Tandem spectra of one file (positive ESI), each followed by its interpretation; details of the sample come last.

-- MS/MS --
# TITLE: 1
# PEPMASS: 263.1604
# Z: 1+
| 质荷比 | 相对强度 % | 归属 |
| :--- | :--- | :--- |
| 172.0970 | 100 | C8H14NO3+ |
| 154.0864 | 58 | C8H12NO2+ |
| 263.1606 | 51 | precursor |
| 246.1339 | 11 | C11H20NO5+ |
| 118.0863 | 3 |  |
Call: Ion formula C11H23N2O5+; adduct and structure open. Estimated probability 0.99. Observed at 0.9 min.

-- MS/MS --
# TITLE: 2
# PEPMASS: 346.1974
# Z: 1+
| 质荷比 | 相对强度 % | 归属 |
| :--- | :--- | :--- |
| 172.0970 | 100 | C8H14NO3+ |
| 346.1986 | 84 | precursor |
| 140.0707 | 78 | C7H10NO2+ |
| 158.0814 | 60 | C7H12NO3+ |
| 146.1176 | 21 | C7H16NO2+ |
| 329.1718 | 9 | C15H25N2O6+ |
| 328.1864 | 8 | C15H26N3O5+ |
| 189.1236 | 8 | C8H17N2O3+ |
| 112.0758 | 7 | C6H10NO+ |
| 157.0973 | 6 | C7H13N2O2+ |
| 311.1134 | 5 |  |
| 293.1029 | 5 |  |
| 175.1080 | 3 |  |
| 174.1125 | 3 |  |
| 265.1080 | 3 |  |
| 311.0772 | 3 |  |
| 247.0964 | 3 |  |
| 275.0923 | 2 |  |
| 314.1716 | 2 |  |
| 329.1252 | 2 |  |
Call: Ion formula C15H28N3O6+; adduct and structure open. Estimated probability 0.99. Observed at 2.2 min.

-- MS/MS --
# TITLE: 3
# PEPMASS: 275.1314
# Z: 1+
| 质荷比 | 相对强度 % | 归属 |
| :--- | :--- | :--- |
| 93.0700 | 100 | C7H9+ |
| 135.0805 | 83 |  |
| 153.0911 | 75 | C9H13O2+ |
| 95.0856 | 71 | C7H11+ |
| 167.1068 | 67 | C10H15O2+ |
| 125.0962 | 59 | C8H13O+ |
| 155.0704 | 56 | C8H11O3+ |
| 95.0492 | 49 | C6H7O+ |
| 213.1124 | 46 | C11H17O4+ |
| 275.1353 | 46 |  |
| 107.0856 | 36 | C8H11+ |
| 109.0649 | 31 | C7H9O+ |
| 99.0441 | 30 | C5H7O2+ |
| 85.0286 | 20 | C4H5O2+ |
| 111.0806 | 10 | C7H11O+ |
| 97.0649 | 10 | C6H9O+ |
| 149.0961 | 9 |  |
| 125.0598 | 9 | C7H9O2+ |
| 127.0752 | 9 | C7H11O2+ |
| 239.1283 | 8 | C13H19O4+ |
| 101.0597 | 8 | C5H9O2+ |
| 240.0951 | 8 |  |
| 257.0824 | 8 |  |
| 221.1173 | 7 | C13H17O3+ |
| 165.0909 | 7 | C10H13O2+ |
| 113.0597 | 7 | C6H9O2+ |
| 195.1018 | 7 | C11H15O3+ |
| 79.0545 | 7 | C6H7+ |
Call: Level 4: C13H23O4S+. Observed at 2.3 min.

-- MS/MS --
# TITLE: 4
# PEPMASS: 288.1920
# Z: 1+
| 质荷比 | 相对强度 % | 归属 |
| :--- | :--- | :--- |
| 154.0864 | 100 | C8H12NO2+ |
| 172.0970 | 75 | C8H14NO3+ |
| 197.1287 | 33 | C10H17N2O2+ |
| 288.1953 | 17 | precursor |
| 270.1761 | 17 |  |
| 100.0758 | 10 | C5H10NO+ |
| 118.0864 | 9 | C5H12NO2+ |
| 253.1071 | 9 |  |
| 110.0966 | 8 | C7H12N+ |
| 235.0967 | 7 |  |
| 175.1196 | 6 |  |
| 155.0900 | 6 |  |
| 126.0914 | 6 | C7H12NO+ |
| 207.1016 | 5 |  |
| 110.0601 | 5 | C6H8NO+ |
| 82.0652 | 5 | C5H8N+ |
| 135.1130 | 5 | C5H15N2O2+ |
| 173.1000 | 4 |  |
| 98.0966 | 4 | C6H12N+ |
| 271.1186 | 4 |  |
| 217.0862 | 4 |  |
| 117.1024 | 4 | C5H13N2O+ |
| 134.1177 | 4 |  |
| 95.0492 | 4 |  |
| 208.1362 | 4 |  |
| 245.1496 | 4 |  |
| 253.0709 | 4 |  |
| 196.1445 | 4 |  |
Call: Ion formula C13H26N3O4+; adduct and structure open. Estimated probability 0.95. Observed at 1.0 min.

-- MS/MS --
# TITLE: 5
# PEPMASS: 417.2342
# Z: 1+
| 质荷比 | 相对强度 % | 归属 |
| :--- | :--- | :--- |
| 154.0864 | 100 | C8H12NO2+ |
| 417.2352 | 94 | precursor |
| 229.1185 | 82 | C10H17N2O4+ |
| 172.0970 | 57 | C8H14NO3+ |
| 246.1449 | 12 | C10H20N3O4+ |
| 171.1129 | 11 | C8H15N2O2+ |
| 399.2242 | 10 | C18H31N4O6+ |
| 400.2090 | 9 | C18H30N3O7+ |
| 211.1078 | 7 | C10H15N2O3+ |
| 342.2019 | 4 |  |
| 382.1200 | 4 |  |
| 167.1181 | 3 |  |
| 214.1552 | 3 |  |
| 110.0602 | 2 |  |
| 336.1138 | 2 |  |
| 153.1026 | 2 |  |
| 228.1345 | 2 |  |
| 382.0783 | 2 |  |
| 318.1031 | 2 |  |
Call: C18H33N4O7+; most likely C18H32N4O7 as [M+H]+. No structure assigned. Estimated probability 0.74. Observed at 1.9 min.

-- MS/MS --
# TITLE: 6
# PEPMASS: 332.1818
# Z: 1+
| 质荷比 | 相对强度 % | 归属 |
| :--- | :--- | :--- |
| 158.0814 | 100 | C7H12NO3+ |
| 332.1825 | 76 | precursor |
| 140.0708 | 44 | C7H10NO2+ |
| 175.1080 | 8 | C7H15N2O3+ |
| 315.1556 | 8 | C14H23N2O6+ |
| 314.1711 | 8 | C14H24N3O5+ |
| 157.0974 | 6 | C7H13N2O2+ |
| 112.0758 | 4 |  |
| 172.0970 | 3 |  |
| 154.0865 | 2 |  |
Call: Ion formula C14H26N3O6+; adduct and structure open. Estimated probability 1.00. Observed at 1.1 min.

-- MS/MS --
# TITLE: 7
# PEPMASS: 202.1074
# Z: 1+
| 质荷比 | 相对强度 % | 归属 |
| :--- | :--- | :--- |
| 125.0598 | 100 | C7H9O2+ |
| 185.0810 | 60 | C9H13O4+ |
| 167.0704 | 38 | C9H11O3+ |
| 139.0754 | 16 | C8H11O2+ |
| 202.1075 | 9 | precursor |
| 149.0598 | 6 | C9H9O2+ |
| 111.0805 | 6 | C7H11O+ |
| 121.0649 | 6 | C8H9O+ |
| 111.0441 | 4 | C6H7O2+ |
| 97.0649 | 3 | C6H9O+ |
Call: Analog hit: methyl 3,4,5-trihydroxycyclohexene-1-carboxylate | COC(=O)C1=CC(O)C(O)C(O)C1 | [M+CH3CN+H]+ | delta -27.9949 | -CO. That gives C7H12O4 ([M+CH3CN+H]+). Treat the relationship as a lead only. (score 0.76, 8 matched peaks). Observed at 2.1 min.

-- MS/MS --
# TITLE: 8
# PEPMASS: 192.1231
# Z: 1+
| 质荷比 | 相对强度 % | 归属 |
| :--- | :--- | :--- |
| 139.0754 | 100 | C8H11O2+ |
| 157.0861 | 88 | C8H13O3+ |
| 119.0492 | 74 |  |
| 111.0805 | 41 | C7H11O+ |
| 129.0547 | 31 | C6H9O3+ |
| 115.0754 | 26 | C6H11O2+ |
| 97.0649 | 23 | C6H9O+ |
| 101.0598 | 14 | C5H9O2+ |
| 175.0966 | 11 | C8H15O4+ |
| 157.0501 | 11 |  |
| 129.0911 | 6 | C7H13O2+ |
| 83.0857 | 6 | C6H11+ |
| 127.0755 | 6 | C7H11O2+ |
| 175.0601 | 5 |  |
| 111.0442 | 5 | C6H7O2+ |
| 100.0757 | 4 |  |
| 109.0649 | 4 |  |
| 174.0675 | 3 |  |
| 93.0700 | 3 |  |
| 147.0653 | 3 |  |
| 97.0285 | 3 |  |
| 113.0600 | 3 |  |
| 139.0397 | 3 |  |
| 83.0494 | 2 |  |
| 136.0755 | 2 |  |
| 85.0649 | 2 |  |
| 174.0904 | 2 |  |
Call: C8H18NO4+; most likely C8H14O4 as [M+NH4]+. No structure assigned. Estimated probability 0.96. Observed at 1.2 min.

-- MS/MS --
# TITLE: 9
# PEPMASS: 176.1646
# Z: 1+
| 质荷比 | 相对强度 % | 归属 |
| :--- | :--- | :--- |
| 116.1071 | 100 | C6H14NO+ |
| 98.0965 | 94 | C6H12N+ |
| 141.0547 | 63 |  |
| 113.0598 | 35 |  |
| 176.1647 | 30 | precursor |
| 159.0654 | 26 |  |
| 99.0441 | 4 |  |
| 123.0441 | 4 |  |
| 95.0492 | 4 |  |
| 81.0701 | 3 |  |
| 130.0652 | 3 |  |
| 134.1176 | 2 |  |
| 158.0605 | 2 |  |
Call: C9H22NO2+; most likely C9H21NO2 as [M+H]+. No structure assigned. Estimated probability 0.95. Observed at 2.0 min.

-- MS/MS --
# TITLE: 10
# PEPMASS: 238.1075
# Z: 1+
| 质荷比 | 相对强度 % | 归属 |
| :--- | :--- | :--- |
| 238.1081 | 100 | precursor |
| 124.0395 | 35 | C6H6NO2+ |
| 220.0987 | 10 |  |
| 208.1101 | 6 |  |
| 220.1317 | 6 |  |
| 203.0736 | 5 |  |
| 97.0651 | 4 | C6H9O+ |
| 187.1022 | 4 |  |
| 171.0659 | 3 | C8H11O4+ |
| 192.1006 | 3 |  |
| 115.0756 | 3 | C6H11O2+ |
| 114.0916 | 3 | C6H12NO+ |
| 220.0811 | 3 |  |
| 221.0480 | 2 |  |
| 99.0442 | 2 | C5H7O2+ |
| 123.0442 | 2 | C7H7O2+ |
| 87.0442 | 2 | C4H7O2+ |
| 148.0784 | 2 |  |
| 178.0862 | 2 | C10H12NO2+ |
| 125.0599 | 2 | C7H9O2+ |
| 221.0924 | 2 |  |
| 150.0915 | 2 | C9H12NO+ |
| 179.0819 | 2 |  |
| 203.0379 | 2 |  |
| 121.1013 | 2 |  |
| 176.1090 | 2 |  |
| 174.0916 | 2 | C11H12NO+ |
| 206.0944 | 2 |  |
Call: Ion formula C12H16NO4+; adduct and structure open. Estimated probability 0.97. Observed at 1.1 min.

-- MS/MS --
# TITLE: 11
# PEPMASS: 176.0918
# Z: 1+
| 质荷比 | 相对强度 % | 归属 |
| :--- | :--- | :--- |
| 141.0547 | 100 | C7H9O3+ |
| 113.0598 | 57 | C6H9O2+ |
| 159.0654 | 39 | C7H11O4+ |
| 95.0492 | 7 | C6H7O+ |
| 99.0441 | 7 | C5H7O2+ |
| 123.0441 | 5 | C7H7O2+ |
| 98.0965 | 3 |  |
| 116.1071 | 2 |  |
| 141.0905 | 2 |  |
Call: C7H14NO4+; most likely C7H10O4 as [M+NH4]+. No structure assigned. Estimated probability 0.94. Observed at 2.2 min.

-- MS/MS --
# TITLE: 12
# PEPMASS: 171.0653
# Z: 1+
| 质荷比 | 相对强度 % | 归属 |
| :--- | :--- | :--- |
| 125.0599 | 100 | C7H9O2+ |
| 81.0701 | 55 | C6H9+ |
| 95.0493 | 50 | C6H7O+ |
| 153.0912 | 47 |  |
| 111.0442 | 43 | C6H7O2+ |
| 97.0649 | 42 | C6H9O+ |
| 111.0806 | 38 |  |
| 109.0650 | 36 | C7H9O+ |
| 79.0545 | 31 | C6H7+ |
| 153.0549 | 26 | C8H9O3+ |
| 83.0493 | 21 | C5H7O+ |
| 93.0700 | 17 | C7H9+ |
| 135.0805 | 16 |  |
| 125.0962 | 15 |  |
| 100.1122 | 14 |  |
| 107.0493 | 13 | C7H7O+ |
| 135.0442 | 12 | C8H7O2+ |
| 107.0857 | 8 |  |
| 129.0548 | 8 | C6H9O3+ |
| 101.0599 | 7 | C5H9O2+ |
| 123.0806 | 6 |  |
| 171.0667 | 6 | precursor |
| 143.0705 | 6 | C7H11O3+ |
| 91.0543 | 4 | C7H7+ |
| 97.0285 | 3 |  |
| 113.0600 | 3 |  |
| 85.0650 | 3 |  |
| 81.0336 | 3 |  |
Call: Ion formula C8H11O4+; adduct and structure open. Estimated probability 1.00. Observed at 1.6 min.

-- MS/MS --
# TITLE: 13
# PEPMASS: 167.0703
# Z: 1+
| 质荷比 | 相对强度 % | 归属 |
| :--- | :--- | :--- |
| 125.0598 | 100 | C7H9O2+ |
| 149.0599 | 89 | C9H9O2+ |
| 167.0702 | 50 | precursor |
| 121.0649 | 43 | C8H9O+ |
| 97.0649 | 35 | C6H9O+ |
| 109.0649 | 28 | C7H9O+ |
| 93.0700 | 24 | C7H9+ |
| 107.0856 | 22 |  |
| 139.0754 | 20 | C8H11O2+ |
| 149.0961 | 19 |  |
| 111.0805 | 19 | C7H11O+ |
| 79.0545 | 18 | C6H7+ |
| 91.0543 | 14 | C7H7+ |
| 125.0961 | 14 |  |
| 81.0701 | 13 | C6H9+ |
| 123.0805 | 11 |  |
| 95.0492 | 10 | C6H7O+ |
| 121.1012 | 9 |  |
| 107.0492 | 8 | C7H7O+ |
| 97.0285 | 8 | C5H5O2+ |
| 95.0856 | 8 | C7H11+ |
| 131.0856 | 6 |  |
| 85.0650 | 5 | C5H9O+ |
| 84.9598 | 5 |  |
| 99.0441 | 4 | C5H7O2+ |
| 105.0699 | 4 |  |
| 83.0606 | 3 |  |
| 83.0494 | 3 |  |
Call: Ion formula C9H11O3+; adduct and structure open. Estimated probability 1.00. Co-elutes with scan 7, which gives this ion as a fragment: possibly formed in the source. Observed at 2.2 min.

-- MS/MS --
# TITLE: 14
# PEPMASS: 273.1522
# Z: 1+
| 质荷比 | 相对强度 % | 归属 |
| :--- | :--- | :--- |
| 93.0700 | 100 | C7H9+ |
| 133.1013 | 55 |  |
| 273.1523 | 47 | precursor |
| 99.0442 | 44 | C5H7O2+ |
| 151.1119 | 25 | C10H15O+ |
| 95.0492 | 24 | C6H7O+ |
| 109.0649 | 24 | C7H9O+ |
| 211.1331 | 23 | C12H19O3+ |
| 169.1225 | 19 | C10H17O2+ |
| 153.0911 | 14 | C9H13O2+ |
| 105.0700 | 9 | C8H9+ |
| 127.0578 | 8 | C7H11S+ |
| 135.0805 | 8 |  |
| 91.0543 | 7 | C7H7+ |
| 109.1013 | 6 | C8H13+ |
| 127.0753 | 5 | C7H11O2+ |
| 193.1223 | 5 | C12H17O2+ |
| 107.0857 | 5 | C8H11+ |
| 81.0701 | 4 | C6H9+ |
| 95.0857 | 4 | C7H11+ |
| 175.1119 | 4 | C12H15O+ |
| 83.0494 | 3 |  |
| 111.0806 | 3 |  |
| 123.0806 | 2 |  |
| 223.1152 | 2 |  |
Call: Tentative composition C14H25O3S+. Estimated probability 0.76. Observed at 0.7 min.

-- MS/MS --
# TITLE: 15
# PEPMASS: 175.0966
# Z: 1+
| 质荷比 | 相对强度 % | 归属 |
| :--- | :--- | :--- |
| 115.0754 | 100 | C6H11O2+ |
| 139.0754 | 94 | C8H11O2+ |
| 97.0649 | 92 | C6H9O+ |
| 111.0805 | 90 | C7H11O+ |
| 157.0862 | 40 | C8H13O3+ |
| 129.0547 | 32 | C6H9O3+ |
| 101.0598 | 30 | C5H9O2+ |
| 129.0911 | 24 | C7H13O2+ |
| 83.0857 | 18 | C6H11+ |
| 127.0754 | 12 | C7H11O2+ |
| 93.0700 | 11 | C7H9+ |
| 87.0442 | 10 | C4H7O2+ |
| 111.0442 | 9 | C6H7O2+ |
| 85.0650 | 7 | C5H9O+ |
| 83.0493 | 6 | C5H7O+ |
| 107.0857 | 5 |  |
| 99.0441 | 5 | C5H7O2+ |
| 81.0701 | 5 | C6H9+ |
| 95.0856 | 4 | C7H11+ |
| 79.0545 | 4 | C6H7+ |
| 95.0492 | 4 | C6H7O+ |
| 147.0653 | 4 |  |
| 109.0648 | 4 |  |
| 99.0805 | 3 |  |
| 97.0286 | 3 |  |
| 139.0399 | 3 |  |
| 91.0542 | 3 |  |
| 157.0507 | 2 |  |
Call: Ion formula C8H15O4+; adduct and structure open. Estimated probability 1.00. Observed at 1.4 min.

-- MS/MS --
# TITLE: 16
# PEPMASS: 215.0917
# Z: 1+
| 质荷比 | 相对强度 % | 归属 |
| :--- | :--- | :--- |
| 109.0649 | 100 | C7H9O+ |
| 151.0755 | 36 | C9H11O2+ |
| 95.0492 | 35 | C6H7O+ |
| 169.0861 | 34 | C9H13O3+ |
| 155.0704 | 28 | C8H11O3+ |
| 179.0704 | 28 | C10H11O3+ |
| 197.0812 | 25 | C10H13O4+ |
| 99.0441 | 24 | C5H7O2+ |
| 137.0599 | 22 | C8H9O2+ |
| 81.0701 | 19 | C6H9+ |
| 123.0806 | 17 |  |
| 127.0755 | 13 | C7H11O2+ |
| 169.0498 | 12 | C8H9O4+ |
| 111.0805 | 11 | C7H11O+ |
| 111.0441 | 11 | C6H7O2+ |
| 141.0909 | 10 | C8H13O2+ |
| 127.0393 | 9 | C6H7O3+ |
| 105.0700 | 9 | C8H9+ |
| 95.0856 | 8 | C7H11+ |
| 135.0805 | 8 |  |
| 93.0700 | 8 | C7H9+ |
| 179.1067 | 8 |  |
| 107.0855 | 7 | C8H11+ |
| 139.0390 | 7 | C7H7O3+ |
| 141.0549 | 7 | C7H9O3+ |
| 123.0441 | 7 | C7H7O2+ |
| 97.0650 | 7 | C6H9O+ |
| 137.0962 | 7 | C9H13O+ |
Call: Ion formula C10H15O5+; adduct and structure open. Estimated probability 1.00. Observed at 1.7 min.

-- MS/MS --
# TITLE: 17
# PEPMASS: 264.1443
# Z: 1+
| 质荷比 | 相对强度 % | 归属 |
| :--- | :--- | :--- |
| 169.0861 | 100 | C9H13O3+ |
| 229.1074 | 51 | C11H17O5+ |
| 183.1018 | 47 | C10H15O3+ |
| 211.0967 | 33 | C11H15O4+ |
| 165.0912 | 17 | C10H13O2+ |
| 193.0862 | 14 | C11H13O3+ |
| 197.0810 | 12 | C10H13O4+ |
| 151.0755 | 8 | C9H11O2+ |
| 141.0911 | 7 | C8H13O2+ |
| 99.0441 | 7 | C5H7O2+ |
| 246.1494 | 6 |  |
| 123.0805 | 6 |  |
| 125.0599 | 4 |  |
| 201.0945 | 3 |  |
| 109.0648 | 3 |  |
| 147.0804 | 3 |  |
| 247.1185 | 3 |  |
| 179.0705 | 3 |  |
| 95.0856 | 3 |  |
| 201.1124 | 3 |  |
| 95.0492 | 3 |  |
| 137.0961 | 3 |  |
| 119.0857 | 2 |  |
| 113.0598 | 2 |  |
| 137.0597 | 2 |  |
| 247.0623 | 2 |  |
| 127.0755 | 2 |  |
| 219.1047 | 2 |  |
Call: Ion formula C11H22NO6+; adduct and structure open. Estimated probability 1.00. Observed at 2.4 min.

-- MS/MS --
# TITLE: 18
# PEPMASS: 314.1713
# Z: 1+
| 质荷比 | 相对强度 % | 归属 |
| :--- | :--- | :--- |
| 140.0707 | 100 | C7H10NO2+ |
| 158.0814 | 67 | C7H12NO3+ |
| 314.1696 | 64 | precursor |
| 172.0970 | 18 | C8H14NO3+ |
| 154.0864 | 13 | C8H12NO2+ |
| 297.1444 | 11 | C14H21N2O5+ |
| 296.1591 | 11 |  |
| 103.0390 | 6 | C4H7O3+ |
| 112.0759 | 6 | C6H10NO+ |
| 297.1059 | 6 |  |
| 89.0598 | 4 | C4H9O2+ |
| 114.1277 | 3 |  |
| 157.0971 | 3 |  |
| 279.0961 | 3 |  |
| 296.1180 | 3 |  |
| 128.1434 | 3 |  |
Call: Ion formula C14H24N3O5+; adduct and structure open. Estimated probability 0.98. Observed at 1.2 min.

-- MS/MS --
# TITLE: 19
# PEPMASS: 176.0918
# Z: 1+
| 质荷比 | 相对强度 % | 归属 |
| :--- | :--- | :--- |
| 141.0547 | 100 | C7H9O3+ |
| 113.0598 | 59 | C6H9O2+ |
| 159.0654 | 40 | C7H11O4+ |
| 116.1071 | 29 |  |
| 98.0965 | 27 |  |
| 95.0492 | 7 | C6H7O+ |
| 99.0441 | 7 | C5H7O2+ |
| 123.0441 | 6 | C7H7O2+ |
| 130.0653 | 3 |  |
| 158.0603 | 2 |  |
Call: Ion formula C7H14NO4+; adduct and structure open. Estimated probability 1.00. Observed at 1.8 min.

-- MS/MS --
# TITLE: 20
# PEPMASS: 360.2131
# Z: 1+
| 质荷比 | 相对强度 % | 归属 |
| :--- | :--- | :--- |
| 172.0968 | 100 | C8H14NO3+ |
| 360.2132 | 59 | precursor |
| 154.0863 | 51 | C8H12NO2+ |
| 189.1234 | 6 | C8H17N2O3+ |
| 343.1866 | 6 | C16H27N2O6+ |
| 342.2026 | 6 | C16H28N3O5+ |
| 171.1129 | 5 | C8H15N2O2+ |
Call: Tentative composition C16H30N3O6+. Estimated probability 0.81. Observed at 2.2 min.

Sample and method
Source given for the study: environmental samples
Acquired on: Q Exactive
Study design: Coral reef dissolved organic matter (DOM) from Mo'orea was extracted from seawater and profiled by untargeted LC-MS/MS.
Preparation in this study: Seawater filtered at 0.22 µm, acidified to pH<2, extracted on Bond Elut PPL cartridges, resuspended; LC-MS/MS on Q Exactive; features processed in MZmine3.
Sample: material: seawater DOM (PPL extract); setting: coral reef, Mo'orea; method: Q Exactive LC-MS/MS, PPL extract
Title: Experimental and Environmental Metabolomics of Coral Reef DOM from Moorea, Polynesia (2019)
